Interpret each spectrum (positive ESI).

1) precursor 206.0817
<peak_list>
  <ion moz="206.0819" intensity="308" label="C11H12NO3+ (precursor)"/>
  <ion moz="188.1080" intensity="71"/>
  <ion moz="188.0710" intensity="142" label="C11H10NO2+ (loss of H2O)"/>
  <ion moz="188.0349" intensity="93"/>
  <ion moz="178.1237" intensity="74"/>
  <ion moz="178.0869" intensity="183" label="C10H12NO2+ (loss of CO)"/>
  <ion moz="164.1078" intensity="65"/>
  <ion moz="164.0714" intensity="93" label="C9H10NO2+ (loss of C2H2O)"/>
  <ion moz="162.0919" intensity="222" label="C10H12NO+ (loss of CO2)"/>
  <ion moz="160.1128" intensity="74"/>
  <ion moz="160.0763" intensity="1000" label="C10H10NO+ (loss of CH2O2)"/>
  <ion moz="150.0921" intensity="59" label="C9H12NO+ (loss of C2O2)"/>
  <ion moz="147.0641" intensity="55"/>
  <ion moz="146.0972" intensity="66"/>
  <ion moz="146.0607" intensity="107" label="C9H8NO+ (loss of C2H4O2)"/>
  <ion moz="146.0242" intensity="196"/>
  <ion moz="136.0762" intensity="145" label="C8H10NO+ (loss of C3H2O2)"/>
  <ion moz="134.0607" intensity="50" label="C8H8NO+ (loss of C3H4O2)"/>
  <ion moz="132.0813" intensity="215" label="C9H10N+ (loss of C2H2O3)"/>
  <ion moz="122.0606" intensity="57" label="C7H8NO+ (loss of C4H4O2)"/>
  <ion moz="121.0847" intensity="60"/>
  <ion moz="120.0812" intensity="138" label="C8H10N+ (loss of C3H2O3)"/>
  <ion moz="118.0656" intensity="67" label="C8H8N+ (loss of C3H4O3)"/>
  <ion moz="110.0606" intensity="53" label="C6H8NO+ (loss of C5H4O2)"/>
  <ion moz="108.0448" intensity="83" label="C6H6NO+ (loss of C5H6O2)"/>
  <ion moz="91.0546" intensity="73" label="C7H7+"/>
  <ion moz="80.0499" intensity="50" label="C5H6N+"/>
  <ion moz="76.0760" intensity="57"/>
</peak_list>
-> The ion is C11H12NO3+. Collision energy 50.

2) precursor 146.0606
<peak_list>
  <ion moz="146.0607" intensity="285" label="C9H8NO+ (precursor)"/>
  <ion moz="128.0500" intensity="240" label="C9H6N+ (loss of H2O)"/>
  <ion moz="118.0656" intensity="627" label="C8H8N+ (loss of CO)"/>
  <ion moz="117.0579" intensity="219" label="C8H7N+•"/>
  <ion moz="100.1125" intensity="97"/>
  <ion moz="100.0760" intensity="104"/>
  <ion moz="91.0546" intensity="777" label="C7H7+ (loss of C2HNO)"/>
  <ion moz="86.0968" intensity="95"/>
  <ion moz="86.0603" intensity="207"/>
  <ion moz="84.0811" intensity="113"/>
  <ion moz="83.0494" intensity="95"/>
  <ion moz="82.0654" intensity="206"/>
  <ion moz="80.0498" intensity="72" label="C5H6N+ (loss of C4H2O)"/>
  <ion moz="70.0654" intensity="106"/>
  <ion moz="69.0703" intensity="84"/>
  <ion moz="69.0338" intensity="117" label="C4H5O+ (loss of C5H3N)"/>
  <ion moz="68.0498" intensity="191"/>
  <ion moz="59.0494" intensity="153"/>
  <ion moz="58.0654" intensity="153"/>
  <ion moz="57.0337" intensity="1000" label="C3H5O+ (loss of C6H3N)"/>
  <ion moz="56.0497" intensity="474"/>
  <ion moz="55.0544" intensity="535"/>
  <ion moz="46.0653" intensity="84"/>
  <ion moz="45.0337" intensity="135"/>
  <ion moz="44.0497" intensity="720"/>
  <ion moz="43.0180" intensity="187" label="C2H3O+"/>
  <ion moz="42.0340" intensity="605" label="C2H4N+"/>
  <ion moz="41.0388" intensity="137" label="C3H5+"/>
</peak_list>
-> The ion is C9H8NO+. Collision energy 80.

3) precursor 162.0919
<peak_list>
  <ion moz="162.0920" intensity="1000" label="C10H12NO+ (precursor)"/>
  <ion moz="154.0169" intensity="15"/>
  <ion moz="147.0684" intensity="22" label="C9H9NO+•"/>
  <ion moz="144.0810" intensity="14" label="C10H10N+ (loss of H2O)"/>
  <ion moz="144.0661" intensity="46"/>
  <ion moz="144.0452" intensity="22"/>
  <ion moz="134.1050" intensity="20"/>
  <ion moz="134.0970" intensity="93" label="C9H12N+ (loss of CO)"/>
  <ion moz="134.0818" intensity="26"/>
  <ion moz="134.0606" intensity="99" label="C8H8NO+ (loss of C2H4)"/>
  <ion moz="134.0369" intensity="14"/>
  <ion moz="120.0893" intensity="44"/>
  <ion moz="120.0813" intensity="182" label="C8H10N+ (loss of C2H2O)"/>
  <ion moz="119.0858" intensity="21" label="C9H11+ (loss of HNCO)"/>
  <ion moz="119.0733" intensity="18"/>
  <ion moz="116.0711" intensity="35"/>
  <ion moz="116.0534" intensity="37"/>
  <ion moz="106.0736" intensity="55"/>
  <ion moz="106.0655" intensity="47" label="C7H8N+ (loss of C3H4O)"/>
  <ion moz="105.0704" intensity="30" label="C8H9+ (loss of C2H3NO)"/>
  <ion moz="98.0604" intensity="30" label="C5H8NO+ (loss of C5H4)"/>
  <ion moz="92.0580" intensity="27"/>
  <ion moz="91.0546" intensity="30" label="C7H7+ (loss of C3H5NO)"/>
  <ion moz="86.0604" intensity="21" label="C4H8NO+ (loss of C6H4)"/>
  <ion moz="84.0447" intensity="47" label="C4H6NO+ (loss of C6H6)"/>
  <ion moz="79.0545" intensity="20" label="C6H7+ (loss of C4H5NO)"/>
  <ion moz="56.0497" intensity="20" label="C3H6N+"/>
  <ion moz="44.0496" intensity="35" label="C2H6N+"/>
</peak_list>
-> The ion is C10H12NO+. Collision energy 40.

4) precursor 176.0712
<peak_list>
  <ion moz="148.0512" intensity="239"/>
  <ion moz="132.0813" intensity="178" label="C9H10N+ (loss of CO2)"/>
  <ion moz="130.0658" intensity="277" label="C9H8N+ (loss of CH2O2)"/>
  <ion moz="119.0736" intensity="162" label="C8H9N+•"/>
  <ion moz="119.0608" intensity="151"/>
  <ion moz="118.0656" intensity="128" label="C8H8N+ (loss of C2H2O2)"/>
  <ion moz="106.0737" intensity="128"/>
  <ion moz="105.0703" intensity="189" label="C8H9+ (loss of C2HNO2)"/>
  <ion moz="103.0547" intensity="216" label="C8H7+ (loss of C2H3NO2)"/>
  <ion moz="96.0447" intensity="1000" label="C5H6NO+ (loss of C5H4O)"/>
  <ion moz="95.0495" intensity="108" label="C6H7O+ (loss of C4H3NO)"/>
  <ion moz="94.0655" intensity="134" label="C6H8N+ (loss of C4H2O2)"/>
  <ion moz="92.0580" intensity="211"/>
  <ion moz="91.0546" intensity="362" label="C7H7+ (loss of C3H3NO2)"/>
  <ion moz="80.0499" intensity="157" label="C5H6N+ (loss of C5H4O2)"/>
  <ion moz="79.0545" intensity="174" label="C6H7+ (loss of C4H3NO2)"/>
  <ion moz="78.0343" intensity="116" label="C5H4N+ (loss of C5H6O2)"/>
  <ion moz="70.0655" intensity="166"/>
  <ion moz="67.0545" intensity="120" label="C5H7+"/>
  <ion moz="65.0388" intensity="101" label="C5H5+"/>
  <ion moz="59.0494" intensity="113"/>
  <ion moz="57.0338" intensity="276" label="C3H5O+"/>
  <ion moz="56.0497" intensity="284" label="C3H6N+"/>
  <ion moz="55.0544" intensity="274" label="C4H7+"/>
  <ion moz="55.0182" intensity="133" label="C3H3O+"/>
  <ion moz="44.0496" intensity="362" label="C2H6N+"/>
  <ion moz="43.0181" intensity="207" label="C2H3O+"/>
  <ion moz="42.0340" intensity="205" label="C2H4N+"/>
</peak_list>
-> The ion is C10H10NO2+. Collision energy 90.

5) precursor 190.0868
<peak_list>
  <ion moz="190.0872" intensity="96" label="C11H12NO2+ (precursor)"/>
  <ion moz="162.0920" intensity="63" label="C10H12NO+ (loss of CO)"/>
  <ion moz="162.0558" intensity="56" label="C9H8NO2+ (loss of C2H4)"/>
  <ion moz="147.0686" intensity="59"/>
  <ion moz="144.0815" intensity="163" label="C10H10N+ (loss of CH2O2)"/>
  <ion moz="130.0657" intensity="1000" label="C9H8N+ (loss of C2H4O2)"/>
  <ion moz="119.0497" intensity="41" label="C8H7O+ (loss of C3H5NO)"/>
  <ion moz="118.0655" intensity="45" label="C8H8N+ (loss of C3H4O2)"/>
  <ion moz="105.0704" intensity="47" label="C8H9+ (loss of C3H3NO2)"/>
  <ion moz="91.0545" intensity="83" label="C7H7+ (loss of C4H5NO2)"/>
  <ion moz="55.0180" intensity="263" label="C3H3O+"/>
</peak_list>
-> The ion is C11H12NO2+. Likely class: Indoles and derivatives. Collision energy 60.

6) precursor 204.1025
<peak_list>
  <ion moz="162.0558" intensity="88" label="C9H8NO2+ (loss of C3H6)"/>
  <ion moz="160.0763" intensity="120" label="C10H10NO+ (loss of C2H4O)"/>
  <ion moz="159.0684" intensity="1000" label="C10H9NO+•"/>
  <ion moz="158.0607" intensity="511" label="C10H8NO+ (loss of C2H6O)"/>
  <ion moz="158.0530" intensity="65"/>
  <ion moz="148.0766" intensity="130" label="C9H10NO+ (loss of C3H4O)"/>
  <ion moz="144.0815" intensity="86" label="C10H10N+ (loss of C2H4O2)"/>
  <ion moz="143.0738" intensity="54"/>
  <ion moz="142.0659" intensity="76" label="C10H8N+ (loss of C2H6O2)"/>
  <ion moz="134.0607" intensity="168" label="C8H8NO+ (loss of C4H6O)"/>
  <ion moz="133.0527" intensity="249" label="C8H7NO+•"/>
  <ion moz="132.0815" intensity="112" label="C9H10N+ (loss of C3H4O2)"/>
  <ion moz="131.0736" intensity="111" label="C9H9N+•"/>
  <ion moz="131.0498" intensity="229" label="C9H7O+ (loss of C3H7NO)"/>
  <ion moz="130.0656" intensity="829" label="C9H8N+ (loss of C3H6O2)"/>
  <ion moz="117.0578" intensity="133" label="C8H7N+•"/>
  <ion moz="115.0547" intensity="232" label="C9H7+ (loss of C3H7NO2)"/>
  <ion moz="105.0704" intensity="149" label="C8H9+ (loss of C4H5NO2)"/>
  <ion moz="103.0546" intensity="663" label="C8H7+"/>
  <ion moz="93.0704" intensity="54" label="C7H9+"/>
  <ion moz="91.0546" intensity="224" label="C7H7+"/>
  <ion moz="84.0448" intensity="153" label="C4H6NO+"/>
  <ion moz="81.0702" intensity="58" label="C6H9+"/>
  <ion moz="79.0546" intensity="110" label="C6H7+"/>
  <ion moz="68.0497" intensity="71" label="C4H6N+"/>
  <ion moz="67.0546" intensity="90" label="C5H7+"/>
  <ion moz="56.0497" intensity="70" label="C3H6N+"/>
  <ion moz="55.0545" intensity="88" label="C4H7+"/>
</peak_list>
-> The ion is C12H14NO2+. Collision energy 80.

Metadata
Instrument: Thermo Orbitrap Exploris 480
Clinical group: healthy control
Extract: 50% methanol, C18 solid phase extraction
Material: feces
Sample metadata: sample source: Fecal sample; chromatography: Reversed phase; CORTECS UPLC T3 (50 x 2.1mm, 1.6um); condition: Control
Project: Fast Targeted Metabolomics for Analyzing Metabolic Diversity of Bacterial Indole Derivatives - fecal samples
